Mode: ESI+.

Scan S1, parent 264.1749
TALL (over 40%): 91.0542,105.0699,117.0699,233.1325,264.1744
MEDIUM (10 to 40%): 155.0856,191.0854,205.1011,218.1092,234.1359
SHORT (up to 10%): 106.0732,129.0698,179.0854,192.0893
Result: Ion formula C19H22N+; adduct and structure open. Class: Dibenzocycloheptenes. Estimated probability 1.00. Eluted at 3.7 min.
Annotated peaks: 264.1744: C19H22N+ precursor | 233.1325: C18H17+ (CH5N lost) | 218.1092: C17H14+• | 205.1011: C16H13+ (C3H9N lost) | 191.0854: C15H11+ (C4H11N lost) | 179.0854: C14H11+ (C5H11N lost) | 155.0856: C12H11+ | 129.0698: C10H9+ | 117.0699: C9H9+ | 105.0699: C8H9+ | 91.0542: C7H7+

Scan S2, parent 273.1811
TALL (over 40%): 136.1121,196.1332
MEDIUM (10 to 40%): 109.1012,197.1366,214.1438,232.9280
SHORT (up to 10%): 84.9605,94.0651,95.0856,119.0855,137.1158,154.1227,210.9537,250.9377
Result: Likely formula C13H21NO4 ([M+NH4]+, ion C13H25N2O4+). Estimated probability 0.94. Eluted at 3.8 min.
Annotated peaks: 214.1438: C11H20NO3+ (C2H5NO lost) | 196.1332: C11H18NO2+ (C2H7NO2 lost) | 154.1227: C9H16NO+ | 136.1121: C9H14N+ | 119.0855: C9H11+ | 109.1012: C8H13+ | 95.0856: C7H11+ | 94.0651: C6H8N+

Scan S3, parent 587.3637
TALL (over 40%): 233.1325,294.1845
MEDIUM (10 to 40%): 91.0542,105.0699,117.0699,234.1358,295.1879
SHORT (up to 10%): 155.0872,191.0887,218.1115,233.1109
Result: Ion formula C40H47N2O2+; adduct and structure open. Class: Dibenzocycloheptenes. Estimated probability 0.99. Eluted at 3.9 min.
Annotated peaks: 294.1845: C20H24NO+ | 233.1325: C18H17+ | 117.0699: C9H9+ | 105.0699: C8H9+ | 91.0542: C7H7+

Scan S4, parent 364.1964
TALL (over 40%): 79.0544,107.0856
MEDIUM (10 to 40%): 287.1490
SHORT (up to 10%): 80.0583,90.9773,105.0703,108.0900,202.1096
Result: Likely formula C16H26O8 ([M+NH4]+, ion C16H30NO8+). Estimated probability 0.97. Eluted at 3.9 min.
Ranked candidates for C16H26O8 [M+NH4]+: 3,6,8-triacetyloxyoctyl acetate, CC(=O)OCCC(CCC(CCOC(C)=O)OC(C)=O)OC(C)=O 20% | [6-acetyloxy-2,5-bis(acetyloxymethyl)hexyl] acetate, CC(=O)OCC(CCC(COC(C)=O)COC(C)=O)COC(C)=O 8% | 2,7,8-triacetyloxyoctyl acetate, CC(=O)OCC(CCCCC(COC(C)=O)OC(C)=O)OC(C)=O 4% | (3,5,6-triacetyloxy-2-methylheptyl) acetate, CC(=O)OCC(C)C(CC(OC(C)=O)C(C)OC(C)=O)OC(C)=O 4% | not listed 64%
Annotated peaks: 287.1490: C14H23O6+ (C2H7NO2 lost) | 107.0856: C8H11+ | 79.0544: C6H7+

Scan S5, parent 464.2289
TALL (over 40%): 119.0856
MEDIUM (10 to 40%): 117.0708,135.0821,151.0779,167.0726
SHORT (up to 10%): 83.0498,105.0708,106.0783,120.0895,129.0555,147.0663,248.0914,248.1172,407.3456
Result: Ion formula C24H34NO8+; adduct and structure open. This ion alone may not settle the call. Estimated probability 0.93. Eluted at 4.1 min.
Annotated peaks: 248.0914: C13H14NO4+ | 167.0726: C12H9N+• | 129.0555: C6H9O3+ | 119.0856: C9H11+ | 117.0708: C9H9+ | 105.0708: C8H9+ | 83.0498: C5H7O+

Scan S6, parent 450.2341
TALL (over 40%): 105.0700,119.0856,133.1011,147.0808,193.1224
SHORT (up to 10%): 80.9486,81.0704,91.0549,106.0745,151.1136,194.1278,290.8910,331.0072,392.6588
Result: Likely formula C20H32O10 ([M+NH4]+, ion C20H36NO10+). Estimated probability 0.95. Eluted at 4.3 min.
Ranked candidates for C20H32O10 [M+NH4]+: 5,6,7,8-tetraacetyloxydodecanoic acid, CCCCC(OC(C)=O)C(OC(C)=O)C(OC(C)=O)C(CCCC(=O)O)OC(C)=O 8% | CC(=O)OCCC(CC(CC(CC(C)OC(C)=O)OC(C)=O)OC(C)=O)OC(C)=O (in silico) 4% | not listed 88%
Annotated peaks: 193.1224: C12H17O2+ | 147.0808: C10H11O+ | 133.1011: C10H13+ | 119.0856: C9H11+ | 105.0700: C8H9+ | 91.0549: C7H7+ | 81.0704: C6H9+

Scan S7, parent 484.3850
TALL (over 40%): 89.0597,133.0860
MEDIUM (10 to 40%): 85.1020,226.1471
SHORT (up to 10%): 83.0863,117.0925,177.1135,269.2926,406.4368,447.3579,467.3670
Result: Likely formula C24H50O8 ([M+NH4]+, ion C24H54NO8+). Estimated probability 0.95. Eluted at 5.2 min.
Ranked candidates for C24H50O8 [M+NH4]+: CCCCCCCCCCOCCOCCOCCOCCOCCOCCOCCO 49% | CC(C)CCCCCCCOCCOCCOCCOCCOCCOCCOCCO 4% | not listed 47%
Annotated peaks: 133.0860: C6H13O3+ | 89.0597: C4H9O2+ | 85.1020: C6H13+ | 83.0863: C6H11+

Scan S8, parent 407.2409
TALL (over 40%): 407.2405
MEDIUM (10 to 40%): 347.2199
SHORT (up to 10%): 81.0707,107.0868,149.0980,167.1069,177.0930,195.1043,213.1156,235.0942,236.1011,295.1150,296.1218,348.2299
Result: Likely formula C21H36O6 ([M+Na]+, ion C21H36NaO6+). Estimated probability 0.99. Eluted at 5.4 min.
Annotated peaks: 407.2405: C21H36NaO6+ precursor | 348.2299: C21H32O4+• | 347.2199: C19H32NaO4+ (C2H4O2 lost) | 295.1150: C13H20NaO6+ | 235.0942: C11H16NaO4+ | 167.1069: C10H15O2+ | 81.0707: C6H9+

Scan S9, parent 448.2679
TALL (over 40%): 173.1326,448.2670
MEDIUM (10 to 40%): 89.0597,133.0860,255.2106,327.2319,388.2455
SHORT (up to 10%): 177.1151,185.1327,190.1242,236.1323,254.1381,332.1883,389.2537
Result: Ion formula C23H39NNaO6+; adduct and structure open. This ion alone may not settle the call. Estimated probability 0.94. Eluted at 5.4 min.
Annotated peaks: 448.2670: C23H39NNaO6+ precursor | 388.2455: C21H35NNaO4+ (C2H4O2 lost) | 327.2319: C22H31O2+ | 255.2106: C19H27+ | 254.1381: C13H20NO4+ | 185.1327: C14H17+ | 173.1326: C13H17+

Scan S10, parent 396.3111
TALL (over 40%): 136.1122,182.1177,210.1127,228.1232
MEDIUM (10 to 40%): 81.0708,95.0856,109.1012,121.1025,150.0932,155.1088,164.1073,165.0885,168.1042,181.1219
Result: Ion formula C23H42NO4+; adduct and structure open. Class: Fatty Acyls. Estimated probability 0.97. Eluted at 5.7 min.
Annotated peaks: 228.1232: C11H18NO4+ | 210.1127: C11H16NO3+ | 182.1177: C10H16NO2+ | 181.1219: C11H17O2+ | 164.1073: C10H14NO+ | 136.1122: C9H14N+ | 109.1012: C8H13+ | 95.0856: C7H11+ | 81.0708: C6H9+

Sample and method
Sample origin: Zea mays
Instrument: Q-Exactive
Preparation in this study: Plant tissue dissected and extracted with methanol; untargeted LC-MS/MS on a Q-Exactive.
Extract: methanol
Material: corn plant tissue
Treatment: untreated control
Study: Corn-Bacillus Interaction V
Accession: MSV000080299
